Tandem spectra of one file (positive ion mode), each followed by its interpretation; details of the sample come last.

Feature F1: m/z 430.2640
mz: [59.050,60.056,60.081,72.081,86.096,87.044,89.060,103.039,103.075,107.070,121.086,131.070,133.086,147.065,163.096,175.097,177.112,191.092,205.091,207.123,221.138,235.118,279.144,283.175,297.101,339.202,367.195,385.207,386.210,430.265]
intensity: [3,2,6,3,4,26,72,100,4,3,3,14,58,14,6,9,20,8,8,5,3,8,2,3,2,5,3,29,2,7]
ann: [null,null,null,null,null,"C4H7O2+","C4H9O2+","C4H7O3+",null,null,null,"C6H11O3+",null,"C6H11O4+","C7H15O4+","C8H15O4+","C8H17O4+","C8H15O5+",null,"C9H19O5+",null,"C10H19O6+ (C8H21NO4 lost)",null,null,null,"C15H31O8+ (C3H9NO2 lost)",null,"C16H33O10+ (C2H7N lost)",null,"C18H40NO10+ (precursor)"]
-> Ion C18H40NO10+, likely [M+NH4]+ of C18H36O10; structure open. Retention time: 2.4 min.
Ranked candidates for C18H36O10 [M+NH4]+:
- CCOC(=O)COCCOCCOCCOCCOCCOCCOCCO: 0.35
- COC(=O)CCOCCOCCOCCOCCOCCOCCOCCO: 0.13
- none of these: 0.52

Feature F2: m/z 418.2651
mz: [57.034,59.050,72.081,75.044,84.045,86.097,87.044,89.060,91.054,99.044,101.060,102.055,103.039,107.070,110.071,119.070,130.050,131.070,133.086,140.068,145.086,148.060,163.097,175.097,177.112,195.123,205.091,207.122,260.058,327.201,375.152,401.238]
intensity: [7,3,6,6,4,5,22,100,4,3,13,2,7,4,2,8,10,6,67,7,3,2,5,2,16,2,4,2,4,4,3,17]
ann: ["C3H5O+",null,null,"C3H7O2+",null,null,"C4H7O2+","C4H9O2+",null,null,"C5H9O2+",null,"C4H7O3+","C4H11O3+",null,"C5H11O3+",null,"C6H11O3+",null,null,null,null,"C7H15O4+",null,"C8H17O4+",null,null,null,null,null,null,"C17H37O10+ (NH3 lost)"]
-> Ion C17H40NO10+, likely [M+NH4]+ of C17H36O10; structure open. Class: Glycerolipids. Retention time: 2.3 min.
Ranked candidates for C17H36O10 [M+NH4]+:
- OCCOCCOCCOCCOCCOCC(O)COCCOCCO (in silico): 0.08
- OCCOCCOCCOCCOCC(O)COCCOCCOCCO (in silico): 0.07
- none of these: 0.85

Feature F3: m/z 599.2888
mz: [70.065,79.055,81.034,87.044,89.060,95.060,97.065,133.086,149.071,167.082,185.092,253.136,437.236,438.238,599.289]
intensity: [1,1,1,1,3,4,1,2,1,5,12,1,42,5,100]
ann: [null,null,null,null,"C4H9O2+",null,null,null,null,null,null,null,"C18H38NaO10+ (C6H10O5 lost)",null,"C24H48NaO15+ (precursor)"]
-> Ion C24H48NaO15+, likely [M+Na]+ of C24H48O15; structure open. Class: Organooxygen compounds. This ion alone may not settle the call. Retention time: 2.4 min.

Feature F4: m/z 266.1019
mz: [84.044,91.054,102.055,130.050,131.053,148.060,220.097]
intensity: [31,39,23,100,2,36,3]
ann: ["C4H6NO+ (C9H10O4 lost)","C7H7+ benzyl/tropylium","C4H8NO2+ (C9H8O3 lost)","C5H8NO3+ (C8H8O2 lost)",null,"C5H10NO4+ from *NC(CCC(=O)O)C(=O)O","C12H14NO3+ (CH2O2 lost)"]
-> Level 2: N-Phenylacetylglutamic acid | C13H15NO5 | [M+H]+ | O=C(O)CCC(NC(=O)Cc1ccccc1)C(=O)O No standard was run, so an isomer is possible. Retention time: 2.3 min.

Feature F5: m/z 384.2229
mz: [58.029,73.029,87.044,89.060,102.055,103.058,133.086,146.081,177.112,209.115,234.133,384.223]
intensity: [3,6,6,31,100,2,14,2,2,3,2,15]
ann: [null,"C3H5O2+","C4H7O2+","C4H9O2+","C4H8NO2+",null,null,null,null,null,null,"C16H34NO9+ (precursor)"]
-> Ion C16H34NO9+, likely [M+H]+ of C16H33NO9; structure open. Class: Carboxylic acids and derivatives. Retention time: 2.3 min.
Ranked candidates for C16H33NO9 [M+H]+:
- CNC(=O)OCCOCCOCCOCCOCCOCCOCCO: 0.24
- NC(=O)COCCOCCOCCOCCOCCOCCOCCO (in silico): 0.12
- none of these: 0.64

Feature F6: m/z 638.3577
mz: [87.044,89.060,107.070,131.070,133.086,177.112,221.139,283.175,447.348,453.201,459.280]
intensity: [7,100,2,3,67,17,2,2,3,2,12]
ann: ["C4H7O2+","C4H9O2+",null,null,null,"C8H17O4+",null,null,null,null,"C20H43O11+ (C6H13NO5 lost)"]
-> Ion C26H56NO16+, likely [M+NH4]+ of C26H52O16; structure open. Class: Organooxygen compounds. Retention time: 2.6 min.
Ranked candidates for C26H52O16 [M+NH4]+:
- OCCOCCOCCOCCOCCOCCOCCOCCOCCOCCOC1OC(CO)C(O)C(O)C1O (in silico): 0.18
- OCCOCCOCCOCCOCCOCCOCCOCCOCCOCCOCC1OC(O)C(O)C(O)C1O: 0.04
- none of these: 0.78

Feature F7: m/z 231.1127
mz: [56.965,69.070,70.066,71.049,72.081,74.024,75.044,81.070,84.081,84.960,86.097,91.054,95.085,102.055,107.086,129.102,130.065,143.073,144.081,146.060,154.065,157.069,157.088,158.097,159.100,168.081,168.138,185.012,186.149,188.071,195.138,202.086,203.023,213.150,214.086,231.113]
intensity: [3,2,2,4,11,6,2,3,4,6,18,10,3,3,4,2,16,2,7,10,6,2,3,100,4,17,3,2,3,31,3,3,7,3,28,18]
ann: [null,null,null,null,null,"C2H4NO2+ (C11H11N lost)",null,null,null,null,null,null,null,"C4H8NO2+ (C9H7N lost)",null,null,"C9H8N+ (C4H7NO2 lost)",null,"C10H10N+ (C3H5NO2 lost)","C9H8NO+ (C4H7NO lost)","C11H8N+ (C2H7NO2 lost)",null,null,"C11H12N+ (C2H3NO2 lost)",null,"C12H10N+ (CH5NO2 lost)",null,null,null,"C11H10NO2+ (C2H5N lost)",null,null,null,null,"C13H12NO2+ (NH3 lost)","C13H15N2O2+ (precursor)"]
-> Formula C13H14N2O2, ion [M+H]+. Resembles Tetrahydroharman-3-carboxylic acid (CC1NC(C(=O)O)Cc2c1[nH]c1ccccc21) but not peak for peak; possibly an isomer. Retention time: 2.3 min.

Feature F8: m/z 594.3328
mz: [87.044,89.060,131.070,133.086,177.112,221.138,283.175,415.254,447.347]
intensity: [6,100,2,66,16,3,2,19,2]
ann: ["C4H7O2+","C4H9O2+",null,null,"C8H17O4+",null,null,"C18H39O10+ (C6H13NO5 lost)",null]
-> Ion C24H52NO15+, likely [M+NH4]+ of C24H48O15; structure open. Class: Organooxygen compounds. Retention time: 2.5 min.
Ranked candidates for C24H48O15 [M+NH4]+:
- OCCOCCOCCOCCOCCOCCOCCOCCOCCOC1OC(CO)C(O)C(O)C1O (in silico): 0.21
- none of these: 0.79

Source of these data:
Organism: Homo sapiens
Instrument: Q Exactive
Study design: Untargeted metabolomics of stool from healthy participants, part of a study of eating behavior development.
Method: C18 RP-UHPLC, Q Exactive, positive mode
Clinical group: healthy
Material: stool
Extract: ethanol-water (9:1)
Data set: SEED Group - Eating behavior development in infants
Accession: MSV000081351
